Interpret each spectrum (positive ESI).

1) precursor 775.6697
• 184.075; 100% C12H10NO+
• 757.650; 11%
• 775.675; 10% precursor
• 652.629; 3%
• 185.119; 2%
• 343.190; 1%
• 197.995; 1%
Interpretation: Level 3: SM 39:0;O2 | C44H91N2O6P | [M+H]+. Retention 23.2 min.

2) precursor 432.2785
• 133.086; 100% C6H13O3+
• 177.112; 26% C8H17O4+
• 415.254; 11% C18H39O10+
• 113.060; 9% C6H9O2+
• 99.044; 7% C5H7O2+
• 97.065; 6% C6H9O+
• 221.139; 5% C10H21O5+
• 131.070; 5% C6H11O3+
• 111.081; 4% C7H11O+
• 127.075; 4% C7H11O2+
Interpretation: Ion formula C18H42NO10+; adduct and structure open. Retention 2.4 min.

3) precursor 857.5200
• 283.020; 100% C6H13NaO9P+
• 575.504; 28%
• 857.517; 11% precursor
• 597.486; 9%
• 265.009; 2%
• 615.497; 2%
• 184.074; 2%
• 415.223; 1%
• 601.276; 1%
Interpretation: Ion C43H79NaO13P+, likely [M+Na]+ of C43H79O13P; structure open. Class: Glycerophospholipids. Retention 15.2 min.

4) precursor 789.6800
• 184.075; 100% C5H15NO4P+
• 185.065; 22%
• 771.804; 14%
• 770.861; 10%
• 186.163; 8%
• 789.685; 1% precursor
Interpretation: Fragments are those of a sphingomyelin. Mass fits SM 40:0;O2, C45H93N2O6P, as [M+H]+. Retention 23.4 min.

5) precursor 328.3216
• 311.293; 100% C20H39O2+
• 311.980; 3%
• 267.233; 1%
Interpretation: Ion formula C20H42NO2+; adduct and structure open. Retention 11.0 min.

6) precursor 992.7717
• 647.504; 100% C43H67O4+
• 91.054; 40% C7H7+
• 131.086; 35% C10H11+
• 95.085; 34% C7H11+
• 119.086; 33% C9H11+
• 93.070; 31% C7H9+
• 105.070; 30% C8H9+
• 117.070; 27% C9H9+
• 133.101; 26% C10H13+
• 145.102; 25% C11H13+
Interpretation: [M+NH4]+ of TG 62:14, C65H98O6 (rule-based lipid annotation). Retention 26.2 min.

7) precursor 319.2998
• 319.300; 100% precursor
• 95.085; 14% C7H11+
• 109.101; 13% C8H13+
• 301.290; 12% C22H37+
• 123.117; 10% C9H15+
• 137.133; 7% C10H17+
• 135.117; 4% C10H15+
• 151.148; 4% C11H19+
• 121.101; 4% C9H13+
• 149.133; 3% C11H17+
Interpretation: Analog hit: FA 18:2 | [M+H-H2O]+ | delta +56.0626 | +C4H8. 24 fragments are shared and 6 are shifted. That gives C22H39O+. Most simply C4H8 more (longer chain), position undetermined. Treat the relationship as a lead only. Retention 12.2 min.

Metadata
Sample origin: Homo sapiens
Mass spectrometer: LTQ Velos ETD
Material: blood plasma
Method: LC-MS/MS lipidomics positive mode
Clinical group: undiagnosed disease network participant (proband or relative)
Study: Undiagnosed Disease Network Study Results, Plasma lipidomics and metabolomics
